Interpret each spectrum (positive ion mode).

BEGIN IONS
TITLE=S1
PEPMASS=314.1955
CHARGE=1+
67.0545 107 C5H7+
81.0701 244 C6H9+
93.0699 116 C7H9+
95.0856 175 C7H11+
107.0854 104 C8H11+
109.0649 292 C7H9O+
109.1012 102 C8H13+
110.0599 103 C6H8NO+
126.0916 203 C7H12NO+
144.1021 186 C7H14NO2+
152.1071 241 C9H14NO+
154.1226 98 C9H16NO+
170.1177 662 C9H16NO2+
252.1964 100 C15H26NO2+ (loss of CH2O3)
270.2059 309 C15H28NO3+ (loss of CO2)
278.1754 181 C16H24NO3+ (loss of 2 H2O)
296.1861 170 C16H26NO4+ (loss of H2O)
314.1960 999 precursor
END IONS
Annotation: Ion formula probably C16H28NO5+. Estimated probability 0.79. RT 4.2 min.

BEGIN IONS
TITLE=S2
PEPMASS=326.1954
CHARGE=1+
71.0494 148 C4H7O+
81.0699 140 C6H9+
85.0649 260 C5H9O+
93.0700 133 C7H9+
95.0855 126 C7H11+
99.0441 999 C5H7O2+
109.1011 192 C8H13+
113.0597 335 C6H9O2+
119.0859 108 C9H11+
125.0599 105 C7H9O2+
137.0961 125 C9H13O+
155.1066 213 C9H15O2+
163.1120 165 C11H15O+
210.1490 943 C12H20NO2+
228.1597 190 C12H22NO3+ (loss of C5H6O2)
308.1860 902 C17H26NO4+ (loss of H2O)
308.2215 138
326.1973 542 precursor
END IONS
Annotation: Ion formula probably C17H28NO5+. Estimated probability 0.79. RT 4.2 min.

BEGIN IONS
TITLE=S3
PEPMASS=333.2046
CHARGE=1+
93.0699 93 C7H9+
99.0440 106 C5H7O2+
107.0855 147 C8H11+
109.0648 94 C7H9O+
119.0857 88 C9H11+
123.0805 105 C8H11O+
135.0806 126 C9H11O+
145.1014 121 C11H13+
147.1167 87 C11H15+
149.0960 92 C10H13O+
163.0282 118
163.1118 97 C11H15O+
165.0909 97 C10H13O2+
171.1169 102 C13H15+
183.1013 124 C10H15O3+
189.1274 338 C13H17O+
315.1959 132 C20H27O3+ (loss of H2O)
333.2049 999 precursor
END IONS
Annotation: Composition C20H29O4+; not identified further. Estimated probability 1.00. RT 4.2 min.

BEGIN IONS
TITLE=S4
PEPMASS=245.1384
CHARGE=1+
55.0548 306 C4H7+
57.0339 130 C3H5O+
67.0547 143 C5H7+
69.0339 105 C4H5O+
79.0545 108 C6H7+
81.0702 169 C6H9+
83.0857 207 C6H11+
95.0856 121 C7H11+
97.1013 821 C7H13+
107.0855 299 C8H11+
125.0962 999 C8H13O+
130.1229 156
135.0805 141 C9H11O+
143.0855 103 C11H11+
159.1169 104
171.1017 107 C9H15O3+ (loss of C3H6O2)
189.1123 802 C9H17O4+ (loss of C3H4O)
245.1386 700 precursor
END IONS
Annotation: Composition C12H21O5+; not identified further. Estimated probability 1.00. RT 4.2 min.

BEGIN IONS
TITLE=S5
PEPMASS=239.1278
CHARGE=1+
59.0497 85 C3H7O+
81.0701 73 C6H9+
86.0602 97
95.0493 73 C6H7O+
95.0856 106 C7H11+
105.0335 999 C7H5O+
107.0855 167 C8H11+
109.0649 73 C7H9O+
109.1011 79 C8H13+
111.0807 95 C7H11O+
119.0856 95 C9H11+
133.1010 72 C10H13+
153.0909 119 C9H13O2+ (loss of C4H6O2)
163.0756 504 C10H11O2+ (loss of C3H8O2)
192.1383 224
220.1335 274
221.1170 80 C13H17O3+ (loss of H2O)
239.1267 327 precursor
END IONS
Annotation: C13H19O4+; most likely C13H18O4 as [M+H]+. No structure assigned. Estimated probability 0.93. RT 4.2 min.

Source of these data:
Mass spectrometer: Q Exactive
Run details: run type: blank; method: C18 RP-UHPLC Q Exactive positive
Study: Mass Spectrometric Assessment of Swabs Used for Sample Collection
Tags: Swab, metabolomics, GNPS, feces
